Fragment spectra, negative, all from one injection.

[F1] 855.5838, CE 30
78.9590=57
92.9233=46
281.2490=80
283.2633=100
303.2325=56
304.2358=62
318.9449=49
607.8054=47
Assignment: Not annotated. Elutes at 998 s.

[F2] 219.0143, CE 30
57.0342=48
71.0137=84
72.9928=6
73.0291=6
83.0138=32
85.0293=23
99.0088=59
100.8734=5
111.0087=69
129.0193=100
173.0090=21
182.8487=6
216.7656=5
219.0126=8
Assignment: Composition C7H7O8-; not identified further. Elutes at 1001 s.
Assigned peaks: 219.0126 precursor | 173.0090 C6H5O6- (loss of CH2O2) | 129.0193 C5H5O4- (loss of C2H2O4) | 111.0087 C5H3O3- | 99.0088 C4H3O3- | 85.0293 C4H5O2- | 83.0138 C4H3O2- | 73.0291 C3H5O2- | 72.9928 C2HO3- | 71.0137 C3H3O2- | 57.0342 C3H5O-

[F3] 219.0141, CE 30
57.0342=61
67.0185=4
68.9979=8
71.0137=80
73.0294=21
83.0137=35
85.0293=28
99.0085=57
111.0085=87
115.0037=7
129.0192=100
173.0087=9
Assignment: Composition C7H7O8-; not identified further. Elutes at 990 s.
Assigned peaks: 173.0087 C6H5O6- (loss of CH2O2) | 129.0192 C5H5O4- (loss of C2H2O4) | 115.0037 C4H3O4- | 111.0085 C5H3O3- | 99.0085 C4H3O3- | 85.0293 C4H5O2- | 83.0137 C4H3O2- | 73.0294 C3H5O2- | 71.0137 C3H3O2- | 68.9979 C3HO2- | 67.0185 C4H3O- | 57.0342 C3H5O-

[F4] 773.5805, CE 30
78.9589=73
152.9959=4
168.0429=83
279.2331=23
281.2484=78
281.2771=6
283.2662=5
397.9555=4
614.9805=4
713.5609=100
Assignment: C42H82N2O8P-; most likely C41H81N2O6P as [M+HCOO]-. No structure assigned. Class: Sphingolipids. Elutes at 998 s.
Assigned peaks: 713.5609 C40H78N2O6P- (loss of C2H4O2) | 281.2484 C18H33O2- | 279.2331 C18H31O2- | 168.0429 C4H11NO4P- | 78.9589 O3P-

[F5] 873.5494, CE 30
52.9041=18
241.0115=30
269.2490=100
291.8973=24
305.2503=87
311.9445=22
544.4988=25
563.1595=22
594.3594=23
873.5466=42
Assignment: Head-group and chain ions give phosphatidylinositol: PI 17:0_20:3, C46H83O13P, [M-H]-. Elutes at 1002 s.
Assigned peaks: 873.5466 precursor | 269.2490 C17H33O2- | 241.0115 C6H10O8P-

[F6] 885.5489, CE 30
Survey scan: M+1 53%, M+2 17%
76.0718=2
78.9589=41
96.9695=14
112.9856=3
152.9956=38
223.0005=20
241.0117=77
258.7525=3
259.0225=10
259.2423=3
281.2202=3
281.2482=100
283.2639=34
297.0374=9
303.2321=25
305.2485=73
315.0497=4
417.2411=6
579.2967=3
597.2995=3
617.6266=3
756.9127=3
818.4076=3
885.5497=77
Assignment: [M-H]- of PI 38:4, C47H83O13P (rule-based lipid annotation). Elutes at 986 s.
Assigned peaks: 885.5497 precursor | 417.2411 C21H38O6P- | 305.2485 C20H33O2- | 303.2321 C20H31O2- | 297.0374 C9H14O9P- | 283.2639 C18H35O2- | 281.2482 C18H33O2- | 259.0225 C6H12O9P- | 241.0117 C6H10O8P- | 223.0005 C6H8O7P- | 152.9956 C3H6O5P- | 96.9695 H2O4P- | 78.9589 O3P-

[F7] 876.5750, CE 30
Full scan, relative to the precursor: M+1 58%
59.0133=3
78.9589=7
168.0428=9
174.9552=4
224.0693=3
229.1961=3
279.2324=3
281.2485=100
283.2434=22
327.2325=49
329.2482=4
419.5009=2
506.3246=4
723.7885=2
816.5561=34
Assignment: Fragments are those of a phosphatidylcholine. Mass fits PC 18:1_22:6, C48H82NO8P, as [M+HCOO]-. Elutes at 987 s.
Assigned peaks: 816.5561 C47H79NO8P- (loss of C2H4O2) | 506.3246 C25H49NO7P- | 329.2482 C22H33O2- | 327.2325 C22H31O2- | 283.2434 C21H31- | 281.2485 C18H33O2- | 168.0428 C4H11NO4P- | 78.9589 O3P-

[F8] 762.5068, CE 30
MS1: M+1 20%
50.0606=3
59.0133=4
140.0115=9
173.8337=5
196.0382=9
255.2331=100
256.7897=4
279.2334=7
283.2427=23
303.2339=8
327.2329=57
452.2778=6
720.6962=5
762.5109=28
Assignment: [M-H]- of PE 16:0_22:6, C43H74NO8P (rule-based lipid annotation). Elutes at 1000 s.
Assigned peaks: 762.5109 precursor | 452.2778 C21H43NO7P- | 327.2329 C22H31O2- | 283.2427 C21H31- | 279.2334 C18H31O2- | 255.2331 C16H31O2- | 196.0382 C5H11NO5P- | 140.0115 C2H7NO4P- | 59.0133 C2H3O2-

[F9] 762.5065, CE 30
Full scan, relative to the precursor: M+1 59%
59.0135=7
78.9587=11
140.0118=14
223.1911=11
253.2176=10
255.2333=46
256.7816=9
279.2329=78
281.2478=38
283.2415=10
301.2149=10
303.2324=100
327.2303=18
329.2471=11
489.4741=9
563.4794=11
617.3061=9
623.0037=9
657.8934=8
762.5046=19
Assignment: [M-H]- of PE 18:2_20:4, C43H74NO8P (rule-based lipid annotation). Elutes at 989 s.
Assigned peaks: 762.5046 precursor | 327.2303 C15H36O5P- | 303.2324 C20H31O2- | 281.2478 C18H33O2- | 279.2329 C18H31O2- | 255.2333 C16H31O2- | 253.2176 C16H29O2- | 140.0118 C2H7NO4P- | 78.9587 O3P- | 59.0135 C2H3O2-

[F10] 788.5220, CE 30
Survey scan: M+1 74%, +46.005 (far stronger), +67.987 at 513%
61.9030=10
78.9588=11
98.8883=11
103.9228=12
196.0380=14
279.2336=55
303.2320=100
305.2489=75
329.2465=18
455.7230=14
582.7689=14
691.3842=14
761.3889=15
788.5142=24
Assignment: Level 3: PE 20:3_20:4 | C45H76NO8P | [M-H]-. Elutes at 989 s.
Assigned peaks: 788.5142 precursor | 305.2489 C20H33O2- | 303.2320 C20H31O2- | 279.2336 C18H31O2- | 196.0380 C5H11NO5P- | 78.9588 O3P-

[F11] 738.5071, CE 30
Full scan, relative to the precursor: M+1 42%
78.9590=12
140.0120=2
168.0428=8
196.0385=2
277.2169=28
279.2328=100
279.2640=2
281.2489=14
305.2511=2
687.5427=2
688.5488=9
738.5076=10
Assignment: [M-H]- of PE 18:2_18:2, C41H74NO8P (rule-based lipid annotation). Elutes at 995 s.
Assigned peaks: 738.5076 precursor | 281.2489 C18H33O2- | 279.2328 C18H31O2- | 277.2169 C18H29O2- | 168.0428 C4H11NO4P- | 78.9590 O3P-

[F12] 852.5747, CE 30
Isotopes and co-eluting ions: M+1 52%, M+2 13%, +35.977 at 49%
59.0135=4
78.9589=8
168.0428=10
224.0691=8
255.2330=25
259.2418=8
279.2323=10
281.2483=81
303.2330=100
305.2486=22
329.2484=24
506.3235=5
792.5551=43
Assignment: Head-group and chain ions give phosphatidylcholine: PC 18:1_20:4, C46H82NO8P, [M+HCOO]-. Elutes at 999 s.
Assigned peaks: 792.5551 C45H79NO8P- (loss of C2H4O2) | 506.3235 C25H49NO7P- | 329.2484 C22H33O2- | 305.2486 C20H33O2- | 303.2330 C20H31O2- | 281.2483 C18H33O2- | 279.2323 C18H31O2- | 255.2330 C16H31O2- | 224.0691 C7H15NO5P- | 168.0428 C4H11NO4P- | 78.9589 O3P- | 59.0135 C2H3O2-

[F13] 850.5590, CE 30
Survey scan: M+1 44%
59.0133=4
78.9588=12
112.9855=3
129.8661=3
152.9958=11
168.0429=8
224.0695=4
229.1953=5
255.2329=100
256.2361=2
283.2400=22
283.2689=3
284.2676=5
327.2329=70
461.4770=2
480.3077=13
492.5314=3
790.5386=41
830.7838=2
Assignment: Lipid: PC 16:0_22:6 (C46H80NO8P, [M+HCOO]-). Elutes at 999 s.
Assigned peaks: 790.5386 C45H77NO8P- (loss of C2H4O2) | 480.3077 C23H47NO7P- | 327.2329 C22H31O2- | 255.2329 C16H31O2- | 229.1953 C17H25- | 168.0429 C4H11NO4P- | 152.9958 C3H6O5P- | 78.9588 O3P-

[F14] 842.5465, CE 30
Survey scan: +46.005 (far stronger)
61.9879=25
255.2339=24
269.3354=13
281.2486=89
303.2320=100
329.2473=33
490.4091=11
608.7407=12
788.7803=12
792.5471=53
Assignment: No annotation. Elutes at 1004 s.

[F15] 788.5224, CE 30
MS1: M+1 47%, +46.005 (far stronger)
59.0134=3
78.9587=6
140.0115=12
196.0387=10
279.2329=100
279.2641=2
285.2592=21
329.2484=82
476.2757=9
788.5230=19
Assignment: phosphatidylethanolamine; PE 18:2_22:5; C45H76NO8P; [M-H]-. Elutes at 1000 s.
Assigned peaks: 788.5230 precursor | 329.2484 C22H33O2- | 285.2592 C21H33- | 279.2329 C18H31O2- | 196.0387 C5H11NO5P- | 140.0115 C2H7NO4P- | 78.9587 O3P-

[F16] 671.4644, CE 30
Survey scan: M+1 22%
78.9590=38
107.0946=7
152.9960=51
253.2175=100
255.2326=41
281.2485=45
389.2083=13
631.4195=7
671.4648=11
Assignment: Lipid: PA 16:1_18:1 (C37H69O8P, [M-H]-). Elutes at 991 s.
Assigned peaks: 671.4648 precursor | 389.2083 C19H34O6P- | 281.2485 C18H33O2- | 255.2326 C16H31O2- | 253.2175 C16H29O2- | 152.9960 C3H6O5P- | 78.9590 O3P-

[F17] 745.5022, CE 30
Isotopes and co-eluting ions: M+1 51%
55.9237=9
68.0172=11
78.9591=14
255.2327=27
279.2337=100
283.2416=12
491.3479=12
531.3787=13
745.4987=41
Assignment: C40H74O10P-; most likely C40H75O10P as [M-H]-. No structure assigned. Class: Glycerophospholipids. Elutes at 987 s.
Assigned peaks: 745.4987 precursor | 279.2337 C18H31O2- | 255.2327 C16H31O2- | 78.9591 O3P-

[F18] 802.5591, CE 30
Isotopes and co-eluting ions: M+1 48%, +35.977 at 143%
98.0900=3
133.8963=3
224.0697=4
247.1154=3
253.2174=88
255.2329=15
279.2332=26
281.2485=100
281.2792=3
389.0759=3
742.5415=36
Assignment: Level 3: PC 16:1_18:1 | C42H80NO8P | [M+HCOO]-. Elutes at 995 s.
Assigned peaks: 281.2485 C18H33O2- | 279.2332 C18H31O2- | 255.2329 C16H31O2- | 253.2174 C16H29O2- | 224.0697 C7H15NO5P-

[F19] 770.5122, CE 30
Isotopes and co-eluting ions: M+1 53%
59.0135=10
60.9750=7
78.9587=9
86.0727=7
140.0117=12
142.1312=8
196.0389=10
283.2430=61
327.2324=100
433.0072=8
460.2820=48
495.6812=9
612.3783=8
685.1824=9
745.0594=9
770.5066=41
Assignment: C45H73NO7P-; most likely C45H74NO7P as [M-H]-. No structure assigned. Class: Glycerophospholipids. Elutes at 993 s.
Assigned peaks: 770.5066 precursor | 460.2820 C23H43NO6P- | 327.2324 C22H31O2- | 283.2430 C21H31- | 140.0117 C2H7NO4P- | 78.9587 O3P- | 59.0135 C2H3O2-

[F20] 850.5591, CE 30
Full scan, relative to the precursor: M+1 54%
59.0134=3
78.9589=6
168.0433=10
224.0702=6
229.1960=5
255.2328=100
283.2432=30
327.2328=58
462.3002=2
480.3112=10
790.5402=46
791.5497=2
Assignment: Level 3: PC 16:0_22:6 | C46H80NO8P | [M+HCOO]-. Elutes at 989 s.
Assigned peaks: 790.5402 C45H77NO8P- (loss of C2H4O2) | 480.3112 C30H42NO4- | 327.2328 C22H31O2- | 283.2432 C21H31- | 255.2328 C16H31O2- | 229.1960 C17H25- | 168.0433 C4H11NO4P- | 78.9589 O3P-

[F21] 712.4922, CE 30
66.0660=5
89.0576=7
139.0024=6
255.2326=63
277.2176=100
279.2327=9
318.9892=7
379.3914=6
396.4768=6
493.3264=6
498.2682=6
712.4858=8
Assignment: C39H71NO8P-; most likely C39H72NO8P as [M-H]-. No structure assigned. Class: Glycerophospholipids. Elutes at 994 s.
Assigned peaks: 712.4858 precursor | 279.2327 C18H31O2- | 277.2176 C18H29O2- | 255.2326 C16H31O2-

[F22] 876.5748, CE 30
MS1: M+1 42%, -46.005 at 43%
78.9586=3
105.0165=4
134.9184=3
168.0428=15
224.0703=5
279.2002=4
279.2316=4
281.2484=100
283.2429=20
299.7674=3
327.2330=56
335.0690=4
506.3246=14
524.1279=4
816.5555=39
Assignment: [M+HCOO]- of PC 18:1_22:6, C48H82NO8P (rule-based lipid annotation). Elutes at 999 s.
Assigned peaks: 816.5555 C47H79NO8P- (loss of C2H4O2) | 506.3246 C25H49NO7P- | 327.2330 C22H31O2- | 283.2429 C21H31- | 281.2484 C18H33O2- | 168.0428 C4H11NO4P-

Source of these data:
Acquired on: Thermo Q Exactive Orbitrap
Run type: pooled QC
Method: negative mode
This injection: chromatography: Reversed phase; Imtakt Cadenza CD-C18 (150 x 2.1mm, 3um); material: Heart; sample source: Heart; genotype: CHCHD10 S55L Het
Project: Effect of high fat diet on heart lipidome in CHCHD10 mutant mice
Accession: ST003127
